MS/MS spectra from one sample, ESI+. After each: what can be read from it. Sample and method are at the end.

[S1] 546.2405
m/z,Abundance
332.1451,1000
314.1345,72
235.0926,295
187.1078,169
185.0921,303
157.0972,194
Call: Likely formula C22H35N5O11 ([M+H]+, ion C22H36N5O11+). Likely class: Polypeptides. Retention time: 112 s.
Annotated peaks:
157.0972: C7H13N2O2+
185.0921: C8H13N2O3+
187.1078: C8H15N2O3+
235.0926: C8H15N2O6+
314.1345: C13H20N3O6+
332.1451: C13H22N3O7+
Chance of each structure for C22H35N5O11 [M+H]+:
CC(C)C(NC(=O)C(N)CC(=O)O)C(=O)N1CCCC1C(=O)NC(CO)C(=O)NC(CCC(=O)O)C(=O)O (in silico) (0.22)
other (0.78)

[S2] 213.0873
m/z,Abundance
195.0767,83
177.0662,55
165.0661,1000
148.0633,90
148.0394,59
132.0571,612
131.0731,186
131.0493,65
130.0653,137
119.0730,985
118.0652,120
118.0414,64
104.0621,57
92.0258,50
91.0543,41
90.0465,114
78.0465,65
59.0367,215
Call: [M+H]+ of C9H12N2O4; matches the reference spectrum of c1cc([N+](=O)[O-])ccc1C(O)C(N)CO. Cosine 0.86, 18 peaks. Retention time: 113 s.
Annotated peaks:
118.0652: C8H8N+ (CH5NO4 lost)
119.0730: C8H9N+•
148.0394: C8H6NO2+ (CH7NO2 lost)
165.0661: C8H9N2O2+ (CH4O2 lost)
177.0662: C9H9N2O2+ (2 H2O lost)
195.0767: C9H11N2O3+ (H2O lost)

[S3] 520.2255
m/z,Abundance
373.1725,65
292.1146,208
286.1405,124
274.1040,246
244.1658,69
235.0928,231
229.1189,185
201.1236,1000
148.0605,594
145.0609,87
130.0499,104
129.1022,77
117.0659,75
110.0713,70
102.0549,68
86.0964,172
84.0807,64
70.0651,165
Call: Likely formula C20H33N5O11 ([M+H]+, ion C20H34N5O11+). Retention time: 113 s.
Annotated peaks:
70.0651: C4H8N+
84.0807: C5H10N+
86.0964: C5H12N+
102.0549: C4H8NO2+
110.0713: C5H8N3+
117.0659: C4H9N2O2+
129.1022: C6H13N2O+
130.0499: C5H8NO3+
145.0609: C5H9N2O3+
148.0605: C5H10NO4+
201.1236: C9H17N2O3+
229.1189: C10H17N2O4+
235.0928: C8H15N2O6+
244.1658: C11H22N3O3+
274.1040: C10H16N3O6+
286.1405: C12H20N3O5+
292.1146: C10H18N3O7+
373.1725: C15H25N4O7+ (C5H9NO4 lost)
Chance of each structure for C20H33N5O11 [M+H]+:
CC(C)CC(NC(=O)C(N)CC(=O)O)C(=O)NCC(=O)NC(CO)C(=O)NC(CCC(=O)O)C(=O)O (in silico) (0.13)
other (0.87)

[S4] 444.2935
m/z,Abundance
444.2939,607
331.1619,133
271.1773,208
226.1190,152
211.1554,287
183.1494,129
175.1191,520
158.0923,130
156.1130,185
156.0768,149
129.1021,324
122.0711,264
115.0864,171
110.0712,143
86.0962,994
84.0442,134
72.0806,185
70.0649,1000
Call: Likely formula C19H37N7O5 ([M+H]+, ion C19H38N7O5+). Retention time: 114 s.
Annotated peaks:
70.0649: C4H8N+
72.0806: C4H10N+
84.0442: C4H6NO+
86.0962: C5H12N+
110.0712: C5H8N3+
115.0864: C5H11N2O+
122.0711: C6H8N3+
129.1021: C6H13N2O+
156.0768: C6H10N3O2+
156.1130: C7H14N3O+
158.0923: C6H12N3O2+
175.1191: C6H15N4O2+
183.1494: C10H19N2O+
211.1554: C10H19N4O+
226.1190: C10H16N3O3+
271.1773: C12H23N4O3+ (C7H15N3O2 lost)
444.2939: precursor

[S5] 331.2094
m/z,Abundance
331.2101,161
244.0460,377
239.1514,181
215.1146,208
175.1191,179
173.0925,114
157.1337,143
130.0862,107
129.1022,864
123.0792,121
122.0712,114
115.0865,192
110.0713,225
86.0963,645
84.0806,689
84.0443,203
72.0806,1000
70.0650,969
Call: Likely formula C13H26N6O4 ([M+H]+, ion C13H27N6O4+). Retention time: 115 s.
Annotated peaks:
70.0650: C4H8N+
72.0806: C4H10N+
84.0443: C4H6NO+
84.0806: C5H10N+
86.0963: C5H12N+
110.0713: C5H8N3+
115.0865: C5H11N2O+
122.0712: C6H8N3+
123.0792: C6H9N3+•
129.1022: C6H13N2O+
130.0862: C6H12NO2+
157.1337: C8H17N2O+ (C5H10N4O3 lost)
173.0925: C7H13N2O3+ (C6H14N4O lost)
175.1191: C6H15N4O2+ (C7H12N2O2 lost)
215.1146: C8H15N4O3+ (C5H12N2O lost)
239.1514: C11H19N4O2+ (C2H8N2O2 lost)
331.2101: precursor

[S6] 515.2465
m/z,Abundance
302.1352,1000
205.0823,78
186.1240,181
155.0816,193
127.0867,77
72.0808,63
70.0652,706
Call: Likely formula C21H34N6O9 ([M+H]+, ion C21H35N6O9+). Likely class: Carboxylic acids and derivatives. Retention time: 115 s.
Annotated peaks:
70.0652: C4H8N+
72.0808: C4H10N+
127.0867: C6H11N2O+
155.0816: C7H11N2O2+
186.1240: C8H16N3O2+
205.0823: C7H13N2O5+
302.1352: C12H20N3O6+
Chance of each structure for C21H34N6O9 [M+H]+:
CC(C)C(NC(=O)C(N)CC(N)=O)C(=O)N1CCCC1C(=O)NCC(=O)NC(CCC(=O)O)C(=O)O (in silico) (0.21)
other (0.79)

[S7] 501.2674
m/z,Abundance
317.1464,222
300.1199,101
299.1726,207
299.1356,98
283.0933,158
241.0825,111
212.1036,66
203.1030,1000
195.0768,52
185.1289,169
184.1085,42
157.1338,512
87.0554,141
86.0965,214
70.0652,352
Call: Likely formula C21H36N6O8 ([M+H]+, ion C21H37N6O8+). Likely class: Polypeptides. Retention time: 116 s.
Annotated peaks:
70.0652: C4H8N+
86.0965: C5H12N+
87.0554: C3H7N2O+
157.1338: C8H17N2O+
184.1085: C8H14N3O2+
185.1289: C9H17N2O2+
195.0768: C9H11N2O3+
203.1030: C8H15N2O4+
212.1036: C9H14N3O3+
283.0933: C12H15N2O6+
299.1356: C12H19N4O5+
300.1199: C12H18N3O6+
317.1464: C12H21N4O6+ (C9H16N2O2 lost)
Chance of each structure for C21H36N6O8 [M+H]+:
CC(C)CC(NC(=O)C(C)N)C(=O)NC(CC(N)=O)C(=O)N1CCCC1C(=O)NC(CO)C(=O)O (in silico) (0.16)
CC(C)CC(NC(=O)C(C)N)C(=O)NC(CC(N)=O)C(=O)NC(CO)C(=O)N1CCCC1C(=O)O (0.03)
other (0.81)

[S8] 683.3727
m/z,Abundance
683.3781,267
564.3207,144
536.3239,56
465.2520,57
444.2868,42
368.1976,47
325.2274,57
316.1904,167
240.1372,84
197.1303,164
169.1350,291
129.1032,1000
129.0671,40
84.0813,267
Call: Likely formula C30H50N8O10 ([M+H]+, ion C30H51N8O10+). Likely class: Carboxylic acids and derivatives. Retention time: 116 s.
Annotated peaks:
84.0813: C5H10N+
129.1032: C6H13N2O+
316.1904: C19H26NO3+
325.2274: C21H29N2O+
368.1976: C21H26N3O3+
444.2868: C25H38N3O4+
564.3207: C22H44N8O9+•
683.3781: precursor
Chance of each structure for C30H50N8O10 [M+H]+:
CC(C)C(NC(=O)C1CCCN1C(=O)C(CCCCN)NC(=O)C(CCC(N)=O)NC(=O)C1CCC(=O)N1)C(=O)NC(C(=O)O)C(C)O (in silico) (0.15)
other (0.85)

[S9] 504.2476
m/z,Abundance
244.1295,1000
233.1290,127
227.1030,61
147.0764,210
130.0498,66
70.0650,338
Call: Ion formula C24H34N5O7+; adduct and structure open. Likely class: Polypeptides. Retention time: 117 s.
Annotated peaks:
70.0650: C4H8N+
130.0498: C5H8NO3+
147.0764: C5H11N2O3+
227.1030: C10H15N2O4+
233.1290: C13H17N2O2+
244.1295: C10H18N3O4+

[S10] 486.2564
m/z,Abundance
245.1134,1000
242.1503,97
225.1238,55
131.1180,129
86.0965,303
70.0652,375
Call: Ion formula C21H36N5O8+; adduct and structure open. Retention time: 118 s.
Annotated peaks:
70.0652: C4H8N+
86.0965: C5H12N+
131.1180: C6H15N2O+
225.1238: C11H17N2O3+
242.1503: C11H20N3O3+
245.1134: C10H17N2O5+

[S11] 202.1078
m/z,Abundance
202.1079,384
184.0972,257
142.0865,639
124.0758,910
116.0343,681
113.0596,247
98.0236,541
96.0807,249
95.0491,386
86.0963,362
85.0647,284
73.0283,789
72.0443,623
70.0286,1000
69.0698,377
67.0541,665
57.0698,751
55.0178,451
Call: Ion formula C9H16NO4+; adduct and structure open. Retention time: 118 s.
Annotated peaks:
55.0178: C3H3O+ (C6H13NO3 lost)
57.0698: C4H9+ (C5H7NO4 lost)
67.0541: C5H7+ (C4H9NO4 lost)
69.0698: C5H9+ (C4H7NO4 lost)
70.0286: C3H4NO+ (C6H12O3 lost)
72.0443: C3H6NO+ (C6H10O3 lost)
73.0283: C3H5O2+ (C6H11NO2 lost)
85.0647: C5H9O+ (C4H7NO3 lost)
86.0963: C5H12N+ (C4H4O4 lost)
95.0491: C6H7O+ (C3H9NO3 lost)
96.0807: C6H10N+ (C3H6O4 lost)
98.0236: C4H4NO2+ (C5H12O2 lost)
113.0596: C6H9O2+ (C3H7NO2 lost)
116.0343: C4H6NO3+ (C5H10O lost)
124.0758: C7H10NO+ (C2H6O3 lost)
142.0865: C7H12NO2+ (C2H4O2 lost)
184.0972: C9H14NO3+ (H2O lost)
202.1079: precursor

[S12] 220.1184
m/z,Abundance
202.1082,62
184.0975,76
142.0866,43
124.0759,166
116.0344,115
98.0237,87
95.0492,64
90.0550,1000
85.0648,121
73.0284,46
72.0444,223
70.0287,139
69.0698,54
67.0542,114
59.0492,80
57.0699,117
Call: Putatively pantothenic acid (C9H17NO5, [M+H]+): CC(C)(CO)C(O)C(=O)NCCC(=O)O. (Organooxygen compounds). Retention time: 118 s.
Annotated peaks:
57.0699: C4H9+ (C5H9NO5 lost)
59.0492: C3H7O+ (C6H11NO4 lost)
67.0542: C5H7+ (C4H11NO5 lost)
69.0698: C5H9+ (C4H9NO5 lost)
70.0287: C3H4NO+ (C6H14O4 lost)
72.0444: C3H6NO+ (C6H12O4 lost)
73.0284: C3H5O2+ (C6H13NO3 lost)
85.0648: C5H9O+ (C4H9NO4 lost)
90.0550: C3H8NO2+ (C6H10O3 lost)
95.0492: C6H7O+ (C3H11NO4 lost)
98.0237: C4H4NO2+ (C5H14O3 lost)
116.0344: C4H6NO3+ (piece *C(=O)NCCC(=O)O)
124.0759: C7H10NO+ (C2H8O4 lost)
142.0866: C7H12NO2+ (C2H6O3 lost)
184.0975: C9H14NO3+ (2 H2O lost)
202.1082: C9H16NO4+ (H2O lost)

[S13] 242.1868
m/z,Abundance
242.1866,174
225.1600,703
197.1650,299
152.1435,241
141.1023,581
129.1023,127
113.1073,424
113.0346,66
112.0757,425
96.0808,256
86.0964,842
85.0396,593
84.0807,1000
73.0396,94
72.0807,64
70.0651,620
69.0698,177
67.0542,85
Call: Likely formula C12H23N3O2 ([M+H]+, ion C12H24N3O2+). Retention time: 118 s.
Annotated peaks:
67.0542: C5H7+ (C7H17N3O2 lost)
69.0698: C5H9+ (C7H15N3O2 lost)
70.0651: C4H8N+ (C8H16N2O2 lost)
72.0807: C4H10N+ (C8H14N2O2 lost)
73.0396: C2H5N2O+ (C10H19NO lost)
84.0807: C5H10N+ (C7H14N2O2 lost)
85.0396: C3H5N2O+ (C9H19NO lost)
86.0964: C5H12N+ (C7H12N2O2 lost)
96.0808: C6H10N+ (C6H14N2O2 lost)
112.0757: C6H10NO+ (C6H14N2O lost)
113.0346: C4H5N2O2+ (C8H19N lost)
113.1073: C6H13N2+ (C6H11NO2 lost)
129.1023: C6H13N2O+ (C6H11NO lost)
141.1023: C7H13N2O+ (C5H11NO lost)
152.1435: C10H18N+ (C2H6N2O2 lost)
197.1650: C11H21N2O+ (CH3NO lost)
225.1600: C12H21N2O2+ (NH3 lost)
242.1866: precursor
Chance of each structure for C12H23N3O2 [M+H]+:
3-(4-aminobutyl)-6-(2-methylpropyl)piperazine-2,5-dione, CC(C)CC1NC(=O)C(CCCCN)NC1=O (0.34)
3-(4-aminobutyl)-6-[(2S)-butan-2-yl]piperazine-2,5-dione, CCC(C)C1NC(=O)C(CCCCN)NC1=O (in silico) (0.12)
other (0.54)

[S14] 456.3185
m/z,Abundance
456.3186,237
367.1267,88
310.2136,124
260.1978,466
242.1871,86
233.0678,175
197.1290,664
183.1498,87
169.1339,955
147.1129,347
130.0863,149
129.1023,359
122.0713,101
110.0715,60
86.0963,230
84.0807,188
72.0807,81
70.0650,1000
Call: Likely formula C22H41N5O5 ([M+H]+, ion C22H42N5O5+). Likely class: Polypeptides. Retention time: 119 s.
Annotated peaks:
70.0650: C4H8N+
72.0807: C4H10N+
84.0807: C5H10N+
86.0963: C5H12N+
110.0715: C5H8N3+
122.0713: C6H8N3+
129.1023: C6H13N2O+
130.0863: C6H12NO2+
147.1129: C6H15N2O2+
169.1339: C9H17N2O+
183.1498: C10H19N2O+
197.1290: C10H17N2O2+
233.0678: C10H9N4O3+
242.1871: C12H24N3O2+
260.1978: C12H26N3O3+ (C10H16N2O2 lost)
310.2136: C16H28N3O3+ (C6H14N2O2 lost)
456.3186: precursor
Chance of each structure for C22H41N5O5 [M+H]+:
CC(C)CC(NC(=O)C(NC(=O)C1CCCN1)C(C)C)C(=O)NC(CCCCN)C(=O)O (in silico) (0.06)
CCC(C)C(NC(=O)C(NC(=O)C1CCCN1)C(C)C)C(=O)NC(CCCCN)C(=O)O (in silico) (0.04)
other (0.90)

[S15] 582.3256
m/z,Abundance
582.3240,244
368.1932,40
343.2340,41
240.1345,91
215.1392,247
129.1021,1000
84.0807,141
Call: Likely formula C26H43N7O8 ([M+H]+, ion C26H44N7O8+). Likely class: Polypeptides. Retention time: 120 s.
Annotated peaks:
84.0807: C5H10N+
129.1021: C6H13N2O+
215.1392: C10H19N2O3+
240.1345: C11H18N3O3+
343.2340: C16H31N4O4+
368.1932: C16H26N5O5+
582.3240: precursor

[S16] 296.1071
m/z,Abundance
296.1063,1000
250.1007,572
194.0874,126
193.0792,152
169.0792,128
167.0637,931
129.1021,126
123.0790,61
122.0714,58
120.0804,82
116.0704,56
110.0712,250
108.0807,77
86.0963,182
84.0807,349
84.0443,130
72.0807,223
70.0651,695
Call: Likely formula C13H17N3O3S ([M+H]+, ion C13H18N3O3S+). Retention time: 121 s.
Annotated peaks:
70.0651: C4H8N+
72.0807: C4H10N+
84.0443: C4H6NO+
84.0807: C5H10N+
86.0963: C5H12N+
108.0807: C7H10N+ (C6H8N2O3S lost)
110.0712: C5H8N3+ (C8H10O3S lost)
116.0704: C5H10NO2+ (C8H8N2OS lost)
120.0804: C8H10N+ (C5H8N2O3S lost)
122.0714: C6H8N3+ (C7H10O3S lost)
129.1021: C6H13N2O+ (C7H5NO2S lost)
167.0637: C8H11N2S+ (C5H7NO3 lost)
169.0792: C8H13N2S+ (C5H5NO3 lost)
193.0792: C10H13N2S+ (C3H5NO3 lost)
194.0874: C10H14N2S+•
250.1007: C12H16N3OS+ (CH2O2 lost)
296.1063: precursor

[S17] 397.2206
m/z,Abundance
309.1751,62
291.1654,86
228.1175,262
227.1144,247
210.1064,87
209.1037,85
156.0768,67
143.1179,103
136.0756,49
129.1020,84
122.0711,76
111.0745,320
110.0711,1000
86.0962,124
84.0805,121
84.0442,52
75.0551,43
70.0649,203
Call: Likely formula C17H28N6O5 ([M+H]+, ion C17H29N6O5+). Likely class: Polypeptides. Retention time: 122 s.
Annotated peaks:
70.0649: C4H8N+
75.0551: C2H7N2O+
84.0442: C4H6NO+
84.0805: C5H10N+
86.0962: C5H12N+
110.0711: C5H8N3+
122.0711: C6H8N3+
129.1020: C6H13N2O+
136.0756: C8H10NO+
143.1179: C7H15N2O+
156.0768: C6H10N3O2+
209.1037: C9H13N4O2+ (C8H16N2O3 lost)
227.1144: C9H15N4O3+ (C8H14N2O2 lost)
291.1654: C11H23N4O5+ (C6H6N2 lost)

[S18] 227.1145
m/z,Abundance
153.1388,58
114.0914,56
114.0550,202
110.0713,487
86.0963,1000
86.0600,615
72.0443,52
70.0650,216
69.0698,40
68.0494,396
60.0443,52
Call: Ion formula C9H15N4O3+; adduct and structure open. Likely class: Carboxylic acids and derivatives. May be an in-source fragment. Retention time: 122 s.
Annotated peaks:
60.0443: C2H6NO+ (C7H9N3O2 lost)
68.0494: C4H6N+ (C5H9N3O3 lost)
69.0698: C5H9+ (C4H6N4O3 lost)
70.0650: C4H8N+ (C5H7N3O3 lost)
72.0443: C3H6NO+ (C6H9N3O2 lost)
86.0600: C4H8NO+ (C5H7N3O2 lost)
86.0963: C5H12N+ (C4H3N3O3 lost)
110.0713: C5H8N3+ (C4H7NO3 lost)
114.0550: C5H8NO2+ (C4H7N3O lost)
114.0914: C6H12NO+ (C3H3N3O2 lost)

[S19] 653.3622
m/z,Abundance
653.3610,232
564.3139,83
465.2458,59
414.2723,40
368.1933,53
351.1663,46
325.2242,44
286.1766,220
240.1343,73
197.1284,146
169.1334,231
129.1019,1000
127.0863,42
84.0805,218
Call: Likely formula C29H48N8O9 ([M+H]+, ion C29H49N8O9+). Likely class: Polypeptides. Retention time: 123 s.
Annotated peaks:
84.0805: C5H10N+
127.0863: C6H11N2O+
129.1019: C6H13N2O+
169.1334: C9H17N2O+
197.1284: C10H17N2O2+
240.1343: C11H18N3O3+
325.2242: C16H29N4O3+
414.2723: C19H36N5O5+
465.2458: C21H33N6O6+ (C8H16N2O3 lost)
564.3139: C26H42N7O7+ (C3H7NO2 lost)
653.3610: precursor
Chance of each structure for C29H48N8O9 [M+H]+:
CC(NC(=O)C(NC(=O)C1CCCN1C(=O)C(CCCCN)NC(=O)C(CCC(N)=O)NC(=O)C1CCC(=O)N1)C(C)C)C(=O)O (in silico) (0.10)
other (0.90)

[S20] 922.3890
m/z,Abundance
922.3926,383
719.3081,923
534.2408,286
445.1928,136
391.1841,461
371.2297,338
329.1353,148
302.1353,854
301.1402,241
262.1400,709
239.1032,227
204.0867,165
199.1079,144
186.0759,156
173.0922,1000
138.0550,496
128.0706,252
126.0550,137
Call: Formula C37H59N7O20, ion [M+H]+. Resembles (NAG)(anNAM)-AemA (CC(=O)NC1C(OC2C3COC(O3)C(NC(C)=O)C2OC(C)C(=O)NC(C)C(=O)NC(CCC(=O)NC(CCCC(N)C(=O)O)C(=O)NC(C)C(=O)O)C(=O)O)OC(CO)C(O)C1O) but not peak for peak; possibly an isomer. Retention time: 123 s.
Annotated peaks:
126.0550: C6H8NO2+
128.0706: C6H10NO2+
138.0550: C7H8NO2+
173.0922: C7H13N2O3+
186.0759: C8H12NO4+
199.1079: C9H15N2O3+
204.0867: C8H14NO5+
922.3926: precursor

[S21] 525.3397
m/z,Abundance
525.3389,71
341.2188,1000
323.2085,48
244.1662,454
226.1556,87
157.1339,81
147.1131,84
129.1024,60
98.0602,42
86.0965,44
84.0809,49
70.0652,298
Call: Likely formula C25H44N6O6 ([M+H]+, ion C25H45N6O6+). Likely class: Polypeptides. Retention time: 124 s.
Annotated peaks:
70.0652: C4H8N+
84.0809: C5H10N+
86.0965: C5H12N+
98.0602: C5H8NO+
129.1024: C6H13N2O+
147.1131: C6H15N2O2+
157.1339: C8H17N2O+
226.1556: C11H20N3O2+
244.1662: C11H22N3O3+
323.2085: C16H27N4O3+
341.2188: C16H29N4O4+ (C9H16N2O2 lost)
525.3389: precursor
Chance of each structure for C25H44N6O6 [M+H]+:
CCC(C)C(NC(=O)C(C)N)C(=O)N1CCCC1C(=O)N1CCCC1C(=O)NC(CCCCN)C(=O)O (in silico) (0.15)
CC(C)CC(NC(=O)C(C)N)C(=O)N1CCCC1C(=O)N1CCCC1C(=O)NC(CCCCN)C(=O)O (in silico) (0.09)
other (0.76)

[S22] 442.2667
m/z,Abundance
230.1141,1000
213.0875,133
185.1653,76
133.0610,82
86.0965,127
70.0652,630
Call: Likely formula C20H35N5O6 ([M+H]+, ion C20H36N5O6+). Retention time: 124 s.
Annotated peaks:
70.0652: C4H8N+
86.0965: C5H12N+
133.0610: C4H9N2O3+
185.1653: C10H21N2O+
213.0875: C9H13N2O4+
230.1141: C9H16N3O4+
Chance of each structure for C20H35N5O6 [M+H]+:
CC(C)CC(N)C(=O)NC(C(=O)N1CCCC1C(=O)NC(CC(N)=O)C(=O)O)C(C)C (in silico) (0.07)
CCC(C)C(N)C(=O)NC(C(=O)N1CCCC1C(=O)NC(CC(N)=O)C(=O)O)C(C)C (in silico) (0.04)
other (0.89)

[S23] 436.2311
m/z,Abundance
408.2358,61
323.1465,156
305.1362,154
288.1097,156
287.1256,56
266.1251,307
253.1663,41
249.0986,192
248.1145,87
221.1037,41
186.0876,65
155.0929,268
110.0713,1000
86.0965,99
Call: Likely formula C19H29N7O5 ([M+H]+, ion C19H30N7O5+). Retention time: 124 s.
Annotated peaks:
86.0965: C5H12N+
110.0713: C5H8N3+
155.0929: C6H11N4O+
186.0876: C7H12N3O3+
221.1037: C10H13N4O2+
248.1145: C11H14N5O2+ (C8H16N2O3 lost)
249.0986: C11H13N4O3+ (C8H17N3O2 lost)
253.1663: C12H21N4O2+ (C7H9N3O3 lost)
266.1251: C11H16N5O3+ (C8H14N2O2 lost)
287.1256: C13H15N6O2+ (C6H15NO3 lost)
288.1097: C13H14N5O3+ (C6H16N2O2 lost)
305.1362: C13H17N6O3+ (C6H13NO2 lost)
323.1465: C13H19N6O4+ (C6H11NO lost)
408.2358: C18H30N7O4+ (CO lost)

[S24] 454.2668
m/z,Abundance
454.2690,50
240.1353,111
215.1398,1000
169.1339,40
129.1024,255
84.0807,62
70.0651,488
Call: Ion formula C21H36N5O6+; adduct and structure open. Likely class: Polypeptides. Retention time: 124 s.
Annotated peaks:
70.0651: C4H8N+
84.0807: C5H10N+
129.1024: C6H13N2O+
169.1339: C9H17N2O+
215.1398: C10H19N2O3+
240.1353: C11H18N3O3+
454.2690: precursor

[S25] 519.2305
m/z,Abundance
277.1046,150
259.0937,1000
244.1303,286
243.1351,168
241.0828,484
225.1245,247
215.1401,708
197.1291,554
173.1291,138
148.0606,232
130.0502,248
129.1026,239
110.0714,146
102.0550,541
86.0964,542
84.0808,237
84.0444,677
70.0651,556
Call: Likely formula C21H34N4O11 ([M+H]+, ion C21H35N4O11+). Likely class: Polypeptides. Retention time: 125 s.
Annotated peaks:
70.0651: C4H8N+
84.0444: C4H6NO+
84.0808: C5H10N+
86.0964: C5H12N+
102.0550: C4H8NO2+
110.0714: C5H8N3+
129.1026: C6H13N2O+
130.0502: C5H8NO3+
148.0606: C5H10NO4+
173.1291: C8H17N2O2+
197.1291: C10H17N2O2+
215.1401: C10H19N2O3+
225.1245: C11H17N2O3+
241.0828: C10H13N2O5+
243.1351: C11H19N2O4+
259.0937: C10H15N2O6+
277.1046: C13H15N3O4+•
Chance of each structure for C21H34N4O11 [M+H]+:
CC(C)CC(NC(=O)C(N)CCC(=O)O)C(=O)NC(CCC(=O)O)C(=O)NC(CCC(=O)O)C(=O)O (in silico) (0.15)
other (0.85)

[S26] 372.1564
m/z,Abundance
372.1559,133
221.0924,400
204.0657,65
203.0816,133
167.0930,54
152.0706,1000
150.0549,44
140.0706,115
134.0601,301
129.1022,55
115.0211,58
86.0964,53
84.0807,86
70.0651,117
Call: Likely formula C19H21N3O5 ([M+H]+, ion C19H22N3O5+). Retention time: 125 s.
Annotated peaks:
70.0651: C4H8N+
84.0807: C5H10N+
86.0964: C5H12N+
129.1022: C6H13N2O+
134.0601: C8H8NO+
140.0706: C7H10NO2+
150.0549: C8H8NO2+
152.0706: C8H10NO2+
203.0816: C11H11N2O2+ (C8H11NO3 lost)
204.0657: C11H10NO3+ (C8H12N2O2 lost)
221.0924: C11H13N2O3+ (C8H9NO2 lost)
372.1559: precursor

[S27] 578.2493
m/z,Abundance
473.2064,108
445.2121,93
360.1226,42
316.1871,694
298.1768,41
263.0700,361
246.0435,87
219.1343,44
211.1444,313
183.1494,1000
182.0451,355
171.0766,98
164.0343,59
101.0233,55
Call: Likely formula C23H39N5O10S ([M+H]+, ion C23H40N5O10S+). Retention time: 126 s.
Annotated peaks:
101.0233: C4H5O3+
164.0343: C8H6NO3+
171.0766: C7H11N2O3+
182.0451: C8H8NO4+
183.1494: C10H19N2O+
211.1444: C11H19N2O2+
219.1343: C9H19N2O4+
298.1768: C14H24N3O4+
316.1871: C14H26N3O5+
360.1226: C14H22N3O6S+
473.2064: C20H33N4O7S+ (C3H7NO3 lost)
Chance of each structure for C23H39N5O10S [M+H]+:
CCC(C)C(NC(=O)C1CCCN1C(=O)C(CCS(C)=O)NC(=O)C(N)CC(=O)O)C(=O)NC(CO)C(=O)O (in silico) (0.17)
CC(C)CC(NC(=O)C1CCCN1C(=O)C(CCS(C)=O)NC(=O)C(N)CC(=O)O)C(=O)NC(CO)C(=O)O (in silico) (0.03)
other (0.80)

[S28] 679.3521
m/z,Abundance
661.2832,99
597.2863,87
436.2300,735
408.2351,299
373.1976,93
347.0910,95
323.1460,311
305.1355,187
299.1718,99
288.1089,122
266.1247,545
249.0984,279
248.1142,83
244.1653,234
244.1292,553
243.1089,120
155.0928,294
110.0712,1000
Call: Likely formula C29H46N10O9 ([M+H]+, ion C29H47N10O9+). Likely class: Polypeptides. Retention time: 126 s.
Annotated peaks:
110.0712: C5H8N3+
155.0928: C6H11N4O+
243.1089: C9H15N4O4+
244.1292: C10H18N3O4+
244.1653: C11H22N3O3+
248.1142: C11H14N5O2+
249.0984: C11H13N4O3+
347.0910: C21H15O5+
Chance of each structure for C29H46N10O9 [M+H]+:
CC(C)CC(NC(=O)CNC(=O)C(CCC(N)=O)NC(=O)C(N)Cc1cnc[nH]1)C(=O)N1CCCC1C(=O)NC(CCC(N)=O)C(=O)O (0.46)
CCC(C)C(NC(=O)CNC(=O)C(CCC(N)=O)NC(=O)C(N)Cc1cnc[nH]1)C(=O)N1CCCC1C(=O)NC(CCC(N)=O)C(=O)O (in silico) (0.05)
other (0.49)

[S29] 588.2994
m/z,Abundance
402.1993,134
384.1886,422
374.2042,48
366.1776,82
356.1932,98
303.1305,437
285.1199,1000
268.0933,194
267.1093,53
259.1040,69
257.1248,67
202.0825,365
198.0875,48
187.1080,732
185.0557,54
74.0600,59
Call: Likely formula C24H41N7O10 ([M+H]+, ion C24H42N7O10+). Retention time: 127 s.
Annotated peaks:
74.0600: C3H8NO+
185.0557: C7H9N2O4+
187.1080: C8H15N2O3+
198.0875: C8H12N3O3+
202.0825: C7H12N3O4+
257.1248: C10H17N4O4+
259.1040: C9H15N4O5+
267.1093: C11H15N4O4+
285.1199: C11H17N4O5+
303.1305: C11H19N4O6+
374.2042: C15H28N5O6+
384.1886: C16H26N5O6+
402.1993: C16H28N5O7+ (C8H14N2O3 lost)

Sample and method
Source: Escherichia coli
Acquired on: Orbitrap ID-X
Preparation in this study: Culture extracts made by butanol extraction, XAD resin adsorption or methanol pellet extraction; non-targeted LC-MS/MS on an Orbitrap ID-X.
Run details: extract: XAD resin; method: Orbitrap ID-X LC-MS/MS
Data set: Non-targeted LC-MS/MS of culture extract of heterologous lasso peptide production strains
